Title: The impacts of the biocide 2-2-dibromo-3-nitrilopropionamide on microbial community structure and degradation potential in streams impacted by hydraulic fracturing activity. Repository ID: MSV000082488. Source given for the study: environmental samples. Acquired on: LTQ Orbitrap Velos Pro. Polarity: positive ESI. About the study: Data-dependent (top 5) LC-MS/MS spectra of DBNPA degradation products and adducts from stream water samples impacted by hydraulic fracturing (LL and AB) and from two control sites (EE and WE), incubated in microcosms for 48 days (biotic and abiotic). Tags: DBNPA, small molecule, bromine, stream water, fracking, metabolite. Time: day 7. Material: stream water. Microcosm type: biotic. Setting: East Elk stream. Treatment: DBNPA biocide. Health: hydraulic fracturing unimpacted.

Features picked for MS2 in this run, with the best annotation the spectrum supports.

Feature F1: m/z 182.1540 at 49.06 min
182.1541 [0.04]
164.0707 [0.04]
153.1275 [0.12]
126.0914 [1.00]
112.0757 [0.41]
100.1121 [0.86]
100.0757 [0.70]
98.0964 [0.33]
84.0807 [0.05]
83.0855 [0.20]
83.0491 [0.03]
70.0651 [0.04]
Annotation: C11H20NO+; most likely C11H19NO as [M+H]+. No structure assigned. (p = 0.91).
Peak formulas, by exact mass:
- 182.1541: C11H20NO+ precursor
- 153.1275: C10H17O+ (CH3N lost)
- 126.0914: C7H12NO+ (C4H8 lost)
- 112.0757: C6H10NO+ (C5H10 lost)
- 100.1121: C6H14N+ (C5H6O lost)
- 100.0757: C5H10NO+ (C6H10 lost)
- 98.0964: C6H12N+ (C5H8O lost)
- 84.0807: C5H10N+ (C6H10O lost)
- 83.0855: C6H11+ (C5H9NO lost)

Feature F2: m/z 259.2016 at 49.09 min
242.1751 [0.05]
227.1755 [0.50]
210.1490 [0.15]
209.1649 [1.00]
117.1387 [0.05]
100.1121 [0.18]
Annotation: C13H27N2O3+; most likely C13H26N2O3 as [M+H]+. No structure assigned. Class: Fatty Acyls. (p = 0.95).
Ranked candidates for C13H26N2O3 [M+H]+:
- 0.47 methyl 6-(6-aminohexylamino)-6-oxohexanoate, COC(=O)CCCCC(=O)NCCCCCCN
- 0.09 7-(6-aminohexylamino)-7-oxoheptanoic acid, NCCCCCCNC(=O)CCCCCC(=O)O
- 0.44 none of these
Peak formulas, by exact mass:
- 242.1751: C13H24NO3+ (NH3 lost)
- 227.1755: C12H23N2O2+ (CH4O lost)
- 210.1490: C12H20NO2+ (CH7NO lost)
- 209.1649: C12H21N2O+ (CH6O2 lost)
- 117.1387: C6H17N2+
- 100.1121: C6H14N+

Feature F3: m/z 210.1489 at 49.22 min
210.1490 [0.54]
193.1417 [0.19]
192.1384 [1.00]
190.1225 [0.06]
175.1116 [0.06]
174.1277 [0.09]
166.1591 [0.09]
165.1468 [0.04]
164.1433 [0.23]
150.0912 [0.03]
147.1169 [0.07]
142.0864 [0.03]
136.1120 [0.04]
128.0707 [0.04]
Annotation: Composition C12H20NO2+; not identified further. (p = 1.00).
Peak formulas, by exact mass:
- 210.1490: C12H20NO2+ precursor
- 192.1384: C12H18NO+ (H2O lost)
- 175.1116: C12H15O+ (H2O + NH3 lost)
- 174.1277: C12H16N+ (2 H2O lost)
- 166.1591: C11H20N+ (CO2 lost)
- 164.1433: C11H18N+ (CH2O2 lost)
- 147.1169: C11H15+ (CH5NO2 lost)
- 136.1120: C9H14N+ (C3H6O2 lost)
- 128.0707: C6H10NO2+ (C6H10 lost)

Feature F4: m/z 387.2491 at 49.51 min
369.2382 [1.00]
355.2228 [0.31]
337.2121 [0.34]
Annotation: C19H35N2O6+; most likely C19H34N2O6 as [M+H]+. No structure assigned. (p = 0.99).
Ranked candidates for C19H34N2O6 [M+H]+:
- 0.14 COC(=O)CCCCC(=O)NCCCCCCNC(=O)CCCCC(=O)O (in silico)
- 0.86 none of these
Peak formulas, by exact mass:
- 369.2382: C19H33N2O5+ (H2O lost)
- 355.2228: C18H31N2O5+ (CH4O lost)
- 337.2121: C18H29N2O4+ (CH6O2 lost)

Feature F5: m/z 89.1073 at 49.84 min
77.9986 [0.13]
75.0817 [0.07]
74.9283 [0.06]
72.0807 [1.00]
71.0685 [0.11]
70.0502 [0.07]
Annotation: C4H13N2+; most likely C4H12N2 as [M+H]+. No structure assigned. Class: Organonitrogen compounds. (p = 0.94).
Ranked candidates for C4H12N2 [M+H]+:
- 0.07 1,1-Dimethylethylenediamine, CN(C)CCN
- 0.04 Putrescine, NCCCCN
- 0.89 none of these
Peak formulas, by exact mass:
- 72.0807: C4H10N+ (NH3 lost)

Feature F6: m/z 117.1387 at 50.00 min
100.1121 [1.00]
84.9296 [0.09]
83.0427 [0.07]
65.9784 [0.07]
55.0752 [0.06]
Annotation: C6H17N2+; most likely C6H16N2 as [M+H]+. No structure assigned. Class: Organonitrogen compounds. (p = 0.98).
Ranked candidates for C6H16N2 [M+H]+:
- 0.32 1,6-Hexanediamine, NCCCCCCN
- 0.05 2-ethylbutane-1,3-diamine, CCC(CN)C(C)N
- 0.04 N',N'-diethylethane-1,2-diamine, CCN(CC)CCN
- 0.59 none of these
Peak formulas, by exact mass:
- 100.1121: C6H14N+ (NH3 lost)

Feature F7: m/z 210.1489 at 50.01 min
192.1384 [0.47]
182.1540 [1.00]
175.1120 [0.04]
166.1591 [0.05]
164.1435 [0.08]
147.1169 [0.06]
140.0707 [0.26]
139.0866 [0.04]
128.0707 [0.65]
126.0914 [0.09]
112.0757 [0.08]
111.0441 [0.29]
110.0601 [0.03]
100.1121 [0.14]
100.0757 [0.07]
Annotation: Composition C12H20NO2+; not identified further. (p = 0.99).
Peak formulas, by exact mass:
- 192.1384: C12H18NO+ (H2O lost)
- 182.1540: C11H20NO+ (CO lost)
- 175.1120: C12H15O+ (H2O + NH3 lost)
- 166.1591: C11H20N+ (CO2 lost)
- 164.1435: C11H18N+ (CH2O2 lost)
- 147.1169: C11H15+ (CH5NO2 lost)
- 140.0707: C7H10NO2+ (C5H10 lost)
- 128.0707: C6H10NO2+ (C6H10 lost)
- 126.0914: C7H12NO+ (C5H8O lost)
- 112.0757: C6H10NO+ (C6H10O lost)
- 111.0441: C6H7O2+ (C6H13N lost)
- 100.1121: C6H14N+
- 100.0757: C5H10NO+

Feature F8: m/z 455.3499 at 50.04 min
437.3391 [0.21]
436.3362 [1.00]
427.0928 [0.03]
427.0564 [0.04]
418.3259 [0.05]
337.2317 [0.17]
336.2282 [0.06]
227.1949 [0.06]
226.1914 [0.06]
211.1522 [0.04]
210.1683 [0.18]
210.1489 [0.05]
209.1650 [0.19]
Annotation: Not annotated.
